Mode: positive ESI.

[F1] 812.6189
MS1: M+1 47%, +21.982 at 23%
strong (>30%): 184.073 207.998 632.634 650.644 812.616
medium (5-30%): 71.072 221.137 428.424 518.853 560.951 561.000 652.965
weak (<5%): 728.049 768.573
Lipid: PC 38:3 (C46H86NO8P, [M+H]+). Sum composition; the individual chains are not resolved. Retention time: 663 s. CE 20.
Fragment ions: m/z 207.998 C5H7NO6P+; m/z 428.424 C30H54N+; m/z 632.634 C42H82NO2+; m/z 650.644 C42H84NO3+; m/z 812.616 C46H87NO8P+ (precursor)

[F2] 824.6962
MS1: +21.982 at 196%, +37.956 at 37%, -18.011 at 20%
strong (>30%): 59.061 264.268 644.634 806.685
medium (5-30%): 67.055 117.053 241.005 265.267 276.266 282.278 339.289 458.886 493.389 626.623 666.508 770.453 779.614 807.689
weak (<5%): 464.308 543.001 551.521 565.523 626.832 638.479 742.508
Level 3: HexCer 18:1;O2/25:1 | C49H93NO8 | [M+H]+. Retention time: 725 s. CE 20.
Fragment ions: m/z 67.055 C5H7+; m/z 117.053 C5H9O3+; m/z 264.268 C18H34N+; m/z 276.266 C19H34N+; m/z 282.278 C18H36NO+; m/z 339.289 C21H39O3+; m/z 493.389 C30H53O5+; m/z 626.623 C43H80NO+; m/z 644.634 C43H82NO2+; m/z 806.685 C49H92NO7+ (loss of H2O)

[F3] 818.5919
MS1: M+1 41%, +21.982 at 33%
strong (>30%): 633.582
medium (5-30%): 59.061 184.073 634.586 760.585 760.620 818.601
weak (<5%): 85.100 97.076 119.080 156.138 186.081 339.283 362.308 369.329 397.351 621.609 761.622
Lipid: PS 38:1 (C44H84NO10P, [M+H]+). Retention time: 699 s. CE 20.
Fragment ions: m/z 633.582 C41H77O4+

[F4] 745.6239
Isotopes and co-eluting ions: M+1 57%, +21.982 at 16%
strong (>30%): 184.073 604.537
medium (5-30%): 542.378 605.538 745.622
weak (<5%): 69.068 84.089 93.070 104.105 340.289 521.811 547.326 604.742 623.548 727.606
SM 37:1;O2, C42H85N2O6P, [M+H]+; sphingomyelin by its class-specific fragments. Retention time: 618 s. CE 20.
Fragment ions: m/z 104.105 C5H14NO+; m/z 745.622 C42H86N2O6P+ (precursor)

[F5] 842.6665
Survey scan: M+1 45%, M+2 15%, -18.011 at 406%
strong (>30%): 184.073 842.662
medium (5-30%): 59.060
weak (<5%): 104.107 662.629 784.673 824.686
[M+H]+ of PC 40:2, C48H92NO8P (rule-based lipid annotation). Retention time: 720 s. CE 20.
Fragment ions: m/z 184.073 C5H15NO4P+; m/z 842.662 C48H93NO8P+ (precursor)

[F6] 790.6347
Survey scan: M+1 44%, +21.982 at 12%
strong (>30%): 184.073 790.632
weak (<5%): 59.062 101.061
Level 3: PC 36:0 | C44H88NO8P | [M+H]+. Retention time: 718 s. CE 20.
Fragment ions: m/z 184.073 C5H15NO4P+; m/z 790.632 C44H89NO8P+ (precursor)

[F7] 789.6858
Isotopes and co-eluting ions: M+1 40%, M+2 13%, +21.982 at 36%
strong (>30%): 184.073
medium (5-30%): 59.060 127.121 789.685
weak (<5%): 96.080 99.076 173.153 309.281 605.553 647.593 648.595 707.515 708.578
[M+H]+ of SM 40:0;O2, C45H93N2O6P (rule-based lipid annotation). Retention time: 726 s. CE 20.
Fragment ions: m/z 59.060 C2H7N2+; m/z 96.080 C6H10N+; m/z 184.073 C5H15NO4P+; m/z 789.685 C45H94N2O6P+ (precursor)

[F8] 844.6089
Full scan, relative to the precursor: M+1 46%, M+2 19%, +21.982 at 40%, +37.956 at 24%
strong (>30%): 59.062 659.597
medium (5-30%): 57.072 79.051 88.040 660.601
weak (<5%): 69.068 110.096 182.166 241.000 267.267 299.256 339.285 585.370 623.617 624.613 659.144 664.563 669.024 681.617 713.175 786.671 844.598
[M+H]+ of PS 40:2, C46H86NO10P (rule-based lipid annotation). Retention time: 704 s. CE 20.
Fragment ions: m/z 69.068 C5H9+; m/z 88.040 C3H6NO2+; m/z 339.285 C21H39O3+; m/z 659.597 C43H79O4+; m/z 844.598 C46H87NO10P+ (precursor)

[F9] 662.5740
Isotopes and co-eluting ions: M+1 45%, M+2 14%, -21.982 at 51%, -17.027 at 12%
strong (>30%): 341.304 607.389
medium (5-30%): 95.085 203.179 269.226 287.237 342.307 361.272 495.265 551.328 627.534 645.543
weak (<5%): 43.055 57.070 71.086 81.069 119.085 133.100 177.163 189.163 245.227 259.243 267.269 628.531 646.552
[M+NH4]+ of DG 18:0_20:4, C41H72O5 (rule-based lipid annotation). Retention time: 714 s. CE 20.
Fragment ions: m/z 57.070 C4H9+; m/z 95.085 C7H11+; m/z 189.163 C14H21+; m/z 203.179 C15H23+; m/z 269.226 C20H29+; m/z 287.237 C20H31O+; m/z 341.304 C21H41O3+; m/z 361.272 C23H37O3+; m/z 627.534 C41H71O4+ (loss of H2O + NH3); m/z 645.543 C41H73O5+ (loss of NH3)

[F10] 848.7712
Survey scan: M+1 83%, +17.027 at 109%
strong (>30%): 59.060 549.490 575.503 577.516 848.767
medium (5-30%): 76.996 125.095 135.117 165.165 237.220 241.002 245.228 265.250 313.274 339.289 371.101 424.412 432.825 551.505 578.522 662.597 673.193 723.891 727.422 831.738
The ion is C53H102NO6+. Retention time: 849 s. CE 20.
Fragment ions: m/z 125.095 C8H13O+; m/z 135.117 C10H15+; m/z 165.165 C12H21+; m/z 237.220 C16H29O+; m/z 245.228 C18H29+; m/z 265.250 C18H33O+; m/z 313.274 C19H37O3+; m/z 339.289 C21H39O3+; m/z 424.412 C27H54NO2+; m/z 549.490 C35H65O4+; m/z 551.505 C35H67O4+; m/z 575.503 C37H67O4+; m/z 577.516 C37H69O4+; m/z 831.738 C53H99O6+ (loss of NH3); m/z 848.767 C53H102NO6+ (precursor)

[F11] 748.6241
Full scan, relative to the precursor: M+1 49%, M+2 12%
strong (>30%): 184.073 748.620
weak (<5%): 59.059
ether phosphatidylcholine; PC O-34:0; C42H86NO7P; [M+H]+. Retention time: 712 s. CE 20.
Fragment ions: m/z 184.073 C5H15NO4P+; m/z 748.620 C42H87NO7P+ (precursor)

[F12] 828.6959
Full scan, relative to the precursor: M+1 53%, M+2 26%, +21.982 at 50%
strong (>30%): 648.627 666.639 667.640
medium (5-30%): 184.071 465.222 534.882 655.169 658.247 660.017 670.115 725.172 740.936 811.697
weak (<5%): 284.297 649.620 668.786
Lipid HexCer 42:0;O4 (C48H95NO10, [M+H-H2O]+); chains and positions are not fixed. Retention time: 641 s. CE 20.
Fragment ions: m/z 648.627 C42H82NO3+; m/z 666.639 C42H84NO4+

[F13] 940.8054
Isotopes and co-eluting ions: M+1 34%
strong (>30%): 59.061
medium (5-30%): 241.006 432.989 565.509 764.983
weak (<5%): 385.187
No annotation. Retention time: 815 s. CE 20.

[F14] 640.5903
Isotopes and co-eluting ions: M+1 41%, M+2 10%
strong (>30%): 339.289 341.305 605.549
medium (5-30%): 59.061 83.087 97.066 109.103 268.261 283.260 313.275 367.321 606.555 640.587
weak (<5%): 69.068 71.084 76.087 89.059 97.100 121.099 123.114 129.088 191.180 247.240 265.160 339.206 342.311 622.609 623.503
[M+NH4]+ of DG 36:1, C39H74O5 (rule-based lipid annotation). Retention time: 731 s. CE 20.
Fragment ions: m/z 69.068 C5H9+; m/z 71.084 C5H11+; m/z 83.087 C6H11+; m/z 97.066 C6H9O+; m/z 109.103 C8H13+; m/z 247.240 C18H31+; m/z 268.261 C17H34NO+; m/z 283.260 C18H35O2+; m/z 313.275 C19H37O3+; m/z 339.289 C21H39O3+; m/z 341.305 C21H41O3+; m/z 367.321 C23H43O3+; m/z 605.549 C39H73O4+ (loss of H2O + NH3); m/z 640.587 C39H78NO5+ (precursor)

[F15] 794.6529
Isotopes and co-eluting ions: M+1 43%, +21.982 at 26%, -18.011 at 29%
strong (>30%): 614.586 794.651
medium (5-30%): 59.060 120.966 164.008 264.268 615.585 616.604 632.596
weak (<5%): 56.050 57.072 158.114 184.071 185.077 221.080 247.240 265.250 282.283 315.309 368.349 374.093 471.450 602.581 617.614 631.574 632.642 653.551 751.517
hexosylceramide; HexCer 18:1;O2/23:2; C47H87NO8; [M+H]+. Retention time: 701 s. CE 20.
Fragment ions: m/z 247.240 C18H31+; m/z 264.268 C18H34N+; m/z 265.250 C18H33O+; m/z 368.349 C23H46NO2+; m/z 602.581 C40H76NO2+; m/z 614.586 C41H76NO2+; m/z 616.604 C41H78NO2+; m/z 632.596 C41H78NO3+; m/z 794.651 C47H88NO8+ (precursor)

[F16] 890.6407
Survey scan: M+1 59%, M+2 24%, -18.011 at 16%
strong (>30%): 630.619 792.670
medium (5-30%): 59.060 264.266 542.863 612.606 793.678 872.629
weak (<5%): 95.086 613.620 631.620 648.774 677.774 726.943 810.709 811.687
Likely formula C48H91NO11S ([M+H]+, ion C48H92NO11S+). Retention time: 619 s. CE 20.
Fragment ions: m/z 264.266 C18H34N+; m/z 630.619 C42H80NO2+; m/z 792.670 C48H90NO7+ (loss of H2O4S); m/z 872.629 C48H90NO10S+ (loss of H2O)

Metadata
Study organism: Mesocricetus auratus
Instrument: Agilent 6545 QTOF
Sample: material: Brain; chromatography: Reversed phase; Agilent InfinityLab Poroshell 120 EC-C18 (100 x 3mm,2.7um)
Dataset: Advanced Lipidomics Using UHPLC-ESI-QTOF-MS/MS Reveals Novel Lipids in Hibernating Syrian Hamsters
